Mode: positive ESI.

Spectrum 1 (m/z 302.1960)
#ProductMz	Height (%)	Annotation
86.0221	9
96.0796	5	C6H10N+
99.0804	3
104.0325	3
112.1096	9
114.0182	4
132.0282	69	C4H6NO4+
133.0307	4
142.0854	25	C7H12NO2+
160.0974	5
169.0880	4
180.1022	6
188.0901	100	C8H14NO4+
189.0953	11
205.1226	4
254.1192	4
255.8561	3
256.1451	3
256.1889	51	C14H26NO3+ (CH2O2 lost)
257.1291	9
257.1906	11
265.1760	3
270.1072	3
283.0230	3
283.1528	3
283.1941	3
284.1850	3
302.1958	75	precursor
Assignment: Likely formula C15H27NO5 ([M+H]+, ion C15H28NO5+). Likely class: Carboxylic acids and derivatives. tR 195 s.

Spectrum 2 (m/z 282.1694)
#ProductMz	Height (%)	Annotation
105.0315	8
110.0583	4
111.0668	36
112.0544	4
112.0745	100	C6H10NO+
113.0789	10
120.0783	4
135.0860	4
153.0919	13
154.1021	4
171.0987	7
173.0513	4
179.0052	3
186.0692	4
191.0516	4
197.0138	5
209.0679	11
211.0731	6
225.0945	4
237.0635	5
239.1006	3
252.1728	3
255.0726	3
263.1696	10
264.1609	14
265.1767	7
274.1175	4
282.1702	71	precursor
Assignment: Likely formula C15H23NO4 ([M+H]+, ion C15H24NO4+). tR 197 s.

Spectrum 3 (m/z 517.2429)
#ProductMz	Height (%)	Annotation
95.0477	11	C6H7O+
173.0949	12	C12H13O+
177.0897	10	C11H13O2+
185.0951	24	C13H13O+
199.1106	14	C14H15O+
231.1025	12
245.1157	40	C15H17O3+
249.1141	11
281.1516	10	C19H21O2+
283.1364	12	C11H23O8+
297.1449	11
333.1843	11	C23H25O2+
343.1566	12
351.1964	23
369.2020	10
375.1955	10	C25H27O3+
379.1906	15
393.2058	10	C25H29O4+
397.2006	28	C24H29O5+
403.1872	14	C26H27O4+
415.2096	20	C24H31O6+
421.2003	22	C26H29O5+ (C2H8O4 lost)
422.2066	12	C26H30O5+•
439.2105	52	C26H31O6+ (C2H6O3 lost)
440.2149	18
457.2237	27
499.2353	11
517.2413	100	precursor
Assignment: Likely formula C28H36O9 ([M+H]+, ion C28H37O9+). tR 249 s.

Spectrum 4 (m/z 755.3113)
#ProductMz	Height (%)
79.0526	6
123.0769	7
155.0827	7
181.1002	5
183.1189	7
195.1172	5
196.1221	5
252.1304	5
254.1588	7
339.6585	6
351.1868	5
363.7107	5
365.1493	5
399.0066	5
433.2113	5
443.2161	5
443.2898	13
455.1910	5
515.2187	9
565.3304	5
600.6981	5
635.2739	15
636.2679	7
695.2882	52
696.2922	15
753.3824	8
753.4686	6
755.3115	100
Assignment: No confident match or formula. tR 287 s.

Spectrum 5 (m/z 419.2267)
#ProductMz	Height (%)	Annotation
104.0694	5
105.0327	6	C7H5O+
123.0064	29
137.0591	4	C8H9O2+
139.1146	4
141.0172	55	C6H5O4+
149.0592	45	C9H9O2+
158.9834	4
159.0278	28	C6H7O5+
160.0320	5
169.0117	62	C7H5O5+
187.0219	95	C7H7O6+
188.0318	7
197.0084	8
208.0552	4
215.0175	100	C8H7O7+
216.0221	8
225.0679	7
243.0857	26	C11H15O6+
262.0890	7
271.0782	36
272.0850	14
289.0933	5
299.1438	15
327.1431	8
370.7804	5
373.1943	4
400.3375	4
Assignment: Likely formula C20H34O9 ([M+H]+, ion C20H35O9+). Likely class: Carboxylic acids and derivatives. tR 320 s.

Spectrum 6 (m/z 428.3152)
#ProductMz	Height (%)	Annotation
81.0687	3	C6H9+
95.0852	3	C7H11+
107.0494	1
119.0844	2
120.0801	77	C8H10N+
121.0834	6
121.1030	2
123.1165	2	C9H15+
131.0494	1	C9H7O+
147.1184	1
149.0598	2	C9H9O2+
166.0859	100	C9H12NO2+
167.0895	11
168.0891	2
185.1285	1
221.1857	1
245.2275	4
257.1414	1
263.2401	6
264.2394	1
269.2342	1
316.1588	1
381.3181	2
382.3134	3
410.3053	2	C27H40NO2+ (H2O lost)
411.3228	1
411.3687	1
428.3158	17	precursor
Assignment: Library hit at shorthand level: FA 18:2 amide of phenylalanine | C27H41NO3 | [M+H]+. Compound class: N-acyl amide. tR 432 s.

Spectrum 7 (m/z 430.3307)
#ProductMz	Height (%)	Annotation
81.0581	2
85.0971	2
95.0439	2
109.1025	2
120.0797	86	C8H10N+
121.0818	3
121.1004	5	C9H13+
131.0457	2
133.1033	3
141.1298	3
155.1423	2
159.1247	5
165.0965	3
166.0860	100	C9H12NO2+
167.0884	9
190.0746	3
207.1789	3
228.9961	2
229.0718	3
265.2476	2
313.2424	3
385.3377	3
395.3452	2
413.3400	2
427.3629	3
428.2490	2
428.3567	8
430.3296	23	precursor
Assignment: Likely formula C27H43NO3 ([M+H]+, ion C27H44NO3+). Likely class: Carboxylic acids and derivatives. tR 455 s.

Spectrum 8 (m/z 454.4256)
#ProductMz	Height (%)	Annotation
89.0437	5
95.0478	13	C6H7O+
113.1107	5
121.1019	18
138.1206	7
153.0875	7
166.1222	12	C10H16NO+
175.1447	5
184.0412	5
184.1329	45	C10H18NO2+
185.0076	6
208.1509	8
228.2344	6
258.1938	6
268.2933	5
270.3153	24	C18H40N+
353.0224	6
408.4183	8	C27H54NO+ (CH2O2 lost)
409.4319	8
413.2611	15
414.2642	9
436.0865	5
436.2833	5
436.4140	100	C28H54NO2+ (H2O lost)
437.4202	18
438.0455	5
439.3579	5
454.4274	49	precursor
Assignment: Ion formula C28H56NO3+; adduct and structure open. tR 498 s.

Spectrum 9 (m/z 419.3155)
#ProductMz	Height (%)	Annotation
80.9461	5
85.0993	11
86.1026	5
121.0252	5
121.0763	5
127.1486	31
137.0891	7
147.1171	5	C11H15+
149.0216	100	C8H5O3+
150.0258	9
151.0277	6
152.9968	5
167.0346	8
177.1658	7
178.9722	7
191.1121	6
209.1157	6	C12H17O3+
218.9155	5
237.0315	5
249.9814	5
275.1658	10
293.1694	10
321.1109	6
321.1407	10
367.1701	6
372.2246	5
379.2164	11
400.2529	7
Assignment: Ion formula C26H43O4+; adduct and structure open. Likely class: Benzene and substituted derivatives. tR 522 s.
Possible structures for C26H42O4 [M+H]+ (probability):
22% Diisononyl phthalate, CC(C)CCCCCCOC(=O)c1ccccc1C(=O)OCCCCCCC(C)C
5% dinonan-3-yl benzene-1,2-dicarboxylate, CCCCCCC(CC)OC(=O)c1ccccc1C(=O)OC(CC)CCCCCC
5% bis(4,5-dimethylheptyl) benzene-1,2-dicarboxylate, CCC(C)C(C)CCCOC(=O)c1ccccc1C(=O)OCCCC(C)C(C)CC
68% none of these

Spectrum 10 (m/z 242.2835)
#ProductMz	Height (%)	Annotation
85.1002	10	C6H13+
104.9777	4
174.0096	3
242.2829	100	precursor
Assignment: Ion formula C16H36N+; adduct and structure open. Likely class: Organonitrogen compounds. tR 648 s.

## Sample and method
Organism: Homo sapiens
MS platform: maXis
Preparation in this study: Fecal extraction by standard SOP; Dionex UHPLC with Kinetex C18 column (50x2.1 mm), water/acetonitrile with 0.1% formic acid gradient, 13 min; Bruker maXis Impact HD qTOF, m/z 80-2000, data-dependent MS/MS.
Run details: material: feces
Study: Danone fermentation study
